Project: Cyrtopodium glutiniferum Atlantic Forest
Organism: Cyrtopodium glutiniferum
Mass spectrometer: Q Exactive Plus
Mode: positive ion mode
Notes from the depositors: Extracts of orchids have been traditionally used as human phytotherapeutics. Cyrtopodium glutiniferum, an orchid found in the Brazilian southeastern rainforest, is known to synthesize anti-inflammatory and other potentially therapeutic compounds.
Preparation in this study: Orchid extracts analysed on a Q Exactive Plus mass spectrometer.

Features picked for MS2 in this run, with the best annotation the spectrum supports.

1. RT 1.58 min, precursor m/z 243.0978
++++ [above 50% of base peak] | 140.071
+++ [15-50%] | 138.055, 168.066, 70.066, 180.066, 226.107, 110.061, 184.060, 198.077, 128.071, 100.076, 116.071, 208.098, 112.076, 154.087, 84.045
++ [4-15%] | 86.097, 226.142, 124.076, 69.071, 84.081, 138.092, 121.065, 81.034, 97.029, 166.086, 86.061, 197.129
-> Likely formula C10H14N2O5 ([M+H]+, ion C10H15N2O5+). (p = 0.84)

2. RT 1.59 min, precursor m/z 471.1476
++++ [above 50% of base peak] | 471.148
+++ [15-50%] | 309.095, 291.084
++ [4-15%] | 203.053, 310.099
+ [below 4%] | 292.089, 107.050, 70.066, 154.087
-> Peaks explained: 309.095 C13H18NaO7+, 291.084 C13H16NaO6+. Likely formula C19H28O12 ([M+Na]+, ion C19H28NaO12+). (p = 0.96)

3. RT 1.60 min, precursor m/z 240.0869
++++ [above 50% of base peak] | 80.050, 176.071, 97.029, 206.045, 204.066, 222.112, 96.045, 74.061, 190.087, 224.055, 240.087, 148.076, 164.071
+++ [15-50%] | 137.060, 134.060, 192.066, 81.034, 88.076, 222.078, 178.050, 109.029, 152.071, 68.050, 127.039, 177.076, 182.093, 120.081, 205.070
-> Fragments: 206.045 C10H8NO4+, 176.071 C10H10NO2+, 97.029 C5H5O2+, 80.050 C5H6N+. The ion is C11H14NO5+. (p = 1.00)

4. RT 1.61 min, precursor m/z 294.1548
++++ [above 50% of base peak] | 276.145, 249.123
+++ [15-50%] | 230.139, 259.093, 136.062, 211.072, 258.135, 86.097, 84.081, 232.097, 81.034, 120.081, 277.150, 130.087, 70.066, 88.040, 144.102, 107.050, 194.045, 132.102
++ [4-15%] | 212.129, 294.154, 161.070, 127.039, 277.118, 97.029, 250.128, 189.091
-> The ion is C12H24NO7+. (p = 0.91)

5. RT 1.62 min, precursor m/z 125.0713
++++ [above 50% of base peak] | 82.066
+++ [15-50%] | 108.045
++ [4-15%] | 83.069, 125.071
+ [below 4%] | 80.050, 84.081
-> The ion is C6H9N2O+. (p = 1.00)

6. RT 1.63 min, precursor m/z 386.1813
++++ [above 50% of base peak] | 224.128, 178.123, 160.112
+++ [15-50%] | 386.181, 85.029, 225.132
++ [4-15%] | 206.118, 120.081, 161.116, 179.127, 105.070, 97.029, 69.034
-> Fragment formulas: 224.128 C12H18NO3+, 178.123 C11H16NO+, 160.112 C11H14N+. Likely formula C18H27NO8 ([M+H]+, ion C18H28NO8+). Class: Carboxylic acids and derivatives. (p = 1.00).
Ranked candidates for C18H27NO8 [M+H]+: 0.21 CC(CNC(Cc1ccccc1)C(=O)O)OC1OC(CO)C(O)C(O)C1O (in silico); 0.79 not listed

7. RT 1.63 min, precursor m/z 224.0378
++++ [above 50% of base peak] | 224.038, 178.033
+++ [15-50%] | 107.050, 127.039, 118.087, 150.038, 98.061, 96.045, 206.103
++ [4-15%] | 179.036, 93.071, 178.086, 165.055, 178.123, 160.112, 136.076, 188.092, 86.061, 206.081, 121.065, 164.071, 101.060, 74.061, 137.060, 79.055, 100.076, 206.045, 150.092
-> Tentative composition C10H10NO3S+. (p = 0.82)

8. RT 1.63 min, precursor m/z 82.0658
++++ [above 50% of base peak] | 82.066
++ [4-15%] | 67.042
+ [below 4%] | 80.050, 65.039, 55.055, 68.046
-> Main product ions: 65.039 C5H5+, 55.055 C4H7+. The ion is C5H8N+. (p = 0.92).
Ranked candidates for C5H7N [M+H]+: 0.14 2-Methyl-1H-pyrrole, Cc1ccc[nH]1; 0.06 1-Methylpyrrole, Cn1cccc1; 0.80 not listed

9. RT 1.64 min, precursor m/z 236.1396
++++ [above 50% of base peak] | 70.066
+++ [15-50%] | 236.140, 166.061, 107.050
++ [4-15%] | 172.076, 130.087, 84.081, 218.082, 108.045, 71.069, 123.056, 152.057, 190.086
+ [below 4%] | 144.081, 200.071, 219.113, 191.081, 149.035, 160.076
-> Assigned ions: 172.076 C11H10NO+, 166.061 C7H8N3O2+, 107.050 C7H7O+, 70.066 C4H8N+. The ion is C12H18N3O2+. (p = 0.99)

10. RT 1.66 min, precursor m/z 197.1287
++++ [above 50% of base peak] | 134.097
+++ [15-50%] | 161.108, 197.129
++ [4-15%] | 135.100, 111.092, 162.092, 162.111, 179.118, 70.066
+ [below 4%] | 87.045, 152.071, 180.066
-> Main product ions: 161.108 C10H13N2+, 134.097 C9H12N+. The ion is C10H17N2O2+. (p = 1.00)

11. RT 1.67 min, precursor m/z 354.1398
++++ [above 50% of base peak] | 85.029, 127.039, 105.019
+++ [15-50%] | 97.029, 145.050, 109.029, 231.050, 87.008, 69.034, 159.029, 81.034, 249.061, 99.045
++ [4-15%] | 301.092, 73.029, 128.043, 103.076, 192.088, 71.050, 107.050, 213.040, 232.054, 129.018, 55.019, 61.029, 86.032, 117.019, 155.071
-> Likely formula C13H20O10 ([M+NH4]+, ion C13H24NO10+). (p = 0.98)

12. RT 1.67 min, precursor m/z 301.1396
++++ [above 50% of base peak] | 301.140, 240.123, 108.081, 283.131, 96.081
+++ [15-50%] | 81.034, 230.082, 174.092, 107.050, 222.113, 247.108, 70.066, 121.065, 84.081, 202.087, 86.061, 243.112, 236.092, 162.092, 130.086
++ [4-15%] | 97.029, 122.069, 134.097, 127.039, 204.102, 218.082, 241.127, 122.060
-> Likely formula C13H20N2O6 ([M+H]+, ion C13H21N2O6+). (p = 0.97)

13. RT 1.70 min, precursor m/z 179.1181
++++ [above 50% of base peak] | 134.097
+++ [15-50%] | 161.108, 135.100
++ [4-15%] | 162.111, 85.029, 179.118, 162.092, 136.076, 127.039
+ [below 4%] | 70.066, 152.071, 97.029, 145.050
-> The ion is C10H15N2O+. (p = 1.00)

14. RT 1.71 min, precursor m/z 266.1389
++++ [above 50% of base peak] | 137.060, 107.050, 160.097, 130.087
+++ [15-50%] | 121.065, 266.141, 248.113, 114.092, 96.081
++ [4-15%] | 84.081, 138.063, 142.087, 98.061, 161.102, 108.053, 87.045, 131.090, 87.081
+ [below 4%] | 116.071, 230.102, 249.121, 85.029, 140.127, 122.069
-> The ion is C14H20NO4+. (p = 1.00)

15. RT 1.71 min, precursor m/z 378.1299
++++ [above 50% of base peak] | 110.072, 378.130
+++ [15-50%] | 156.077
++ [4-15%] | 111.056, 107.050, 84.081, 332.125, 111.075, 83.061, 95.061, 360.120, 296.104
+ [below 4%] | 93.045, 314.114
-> Fragment formulas: 156.077 C6H10N3O2+, 110.072 C5H8N3+. Likely formula C17H19N3O7 ([M+H]+, ion C17H20N3O7+). Class: Carboxylic acids and derivatives. (p = 1.00).
Ranked candidates for C17H19N3O7 [M+H]+: 0.06 O=C(CC(O)(Cc1ccc(O)cc1)C(=O)O)NC(Cc1cnc[nH]1)C(=O)O (in silico); 0.04 O=C(O)CC(O)(Cc1ccc(O)cc1)C(=O)NC(Cc1cnc[nH]1)C(=O)O (in silico); 0.90 not listed

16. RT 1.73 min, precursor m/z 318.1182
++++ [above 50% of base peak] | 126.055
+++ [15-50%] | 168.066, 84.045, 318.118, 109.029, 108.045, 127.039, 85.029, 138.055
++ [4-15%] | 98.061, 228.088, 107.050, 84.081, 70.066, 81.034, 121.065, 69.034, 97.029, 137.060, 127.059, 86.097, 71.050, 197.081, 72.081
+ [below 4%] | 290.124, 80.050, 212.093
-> The ion is C13H20NO8+. (p = 0.97)

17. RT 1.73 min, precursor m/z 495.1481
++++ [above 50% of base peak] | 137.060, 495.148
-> Likely formula C18H32O13 ([M+K]+, ion C18H32KO13+). Another ion of the same compound would help confirm this. (p = 0.90)

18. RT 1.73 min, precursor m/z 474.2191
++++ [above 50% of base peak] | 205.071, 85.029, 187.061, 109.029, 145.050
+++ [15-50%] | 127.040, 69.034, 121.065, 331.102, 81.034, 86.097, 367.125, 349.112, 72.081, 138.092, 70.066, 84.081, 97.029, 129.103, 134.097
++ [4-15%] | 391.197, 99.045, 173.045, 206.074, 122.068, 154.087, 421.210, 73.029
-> The ion is C18H36NO13+. Class: Organooxygen compounds. (p = 0.97)

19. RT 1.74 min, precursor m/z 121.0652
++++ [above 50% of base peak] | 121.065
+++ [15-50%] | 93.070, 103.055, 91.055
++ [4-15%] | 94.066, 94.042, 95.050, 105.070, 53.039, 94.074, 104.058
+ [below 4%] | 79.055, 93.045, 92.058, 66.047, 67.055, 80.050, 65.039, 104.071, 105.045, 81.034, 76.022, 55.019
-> Assigned ions: 103.055 C8H7+, 95.050 C6H7O+, 93.070 C7H9+, 91.055 C7H7+, 79.055 C6H7+, 53.039 C4H5+. The ion is C8H9O+. (p = 1.00)

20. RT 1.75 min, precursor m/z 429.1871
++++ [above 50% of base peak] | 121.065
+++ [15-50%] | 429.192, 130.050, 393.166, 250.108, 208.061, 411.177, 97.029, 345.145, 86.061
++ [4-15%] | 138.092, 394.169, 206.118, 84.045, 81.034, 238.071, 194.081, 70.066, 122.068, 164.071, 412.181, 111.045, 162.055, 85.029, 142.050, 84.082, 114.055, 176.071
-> Likely formula C19H28N2O9 ([M+H]+, ion C19H29N2O9+). (p = 0.98)

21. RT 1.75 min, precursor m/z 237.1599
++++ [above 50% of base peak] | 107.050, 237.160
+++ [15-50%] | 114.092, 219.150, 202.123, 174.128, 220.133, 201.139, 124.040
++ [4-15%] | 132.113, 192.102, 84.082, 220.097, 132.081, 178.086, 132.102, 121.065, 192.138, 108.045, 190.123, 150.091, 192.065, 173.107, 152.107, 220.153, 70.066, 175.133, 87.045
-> Likely formula C13H20N2O2 ([M+H]+, ion C13H21N2O2+). (p = 0.84).
Ranked candidates for C13H20N2O2 [M+H]+: 0.13 NCCCCCC(=O)NCc1ccccc1O (in silico); 0.09 CC(=O)NCCCCNCc1ccccc1O; 0.07 6-amino-N-[2-(hydroxymethyl)phenyl]hexanamide, NCCCCCC(=O)Nc1ccccc1CO; 0.06 6-amino-N-[4-(hydroxymethyl)phenyl]hexanamide, NCCCCCC(=O)Nc1ccc(CO)cc1; 0.65 not listed

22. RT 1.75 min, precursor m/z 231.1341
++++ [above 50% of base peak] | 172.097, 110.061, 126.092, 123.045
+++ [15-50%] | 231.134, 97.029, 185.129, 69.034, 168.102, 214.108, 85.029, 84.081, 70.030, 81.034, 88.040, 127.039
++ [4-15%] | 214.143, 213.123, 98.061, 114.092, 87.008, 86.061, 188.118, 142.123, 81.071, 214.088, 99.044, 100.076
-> Peaks explained: 172.097 C8H14NO3+, 126.092 C7H12NO+, 110.061 C6H8NO+. The ion is C10H19N2O4+. (p = 0.98)
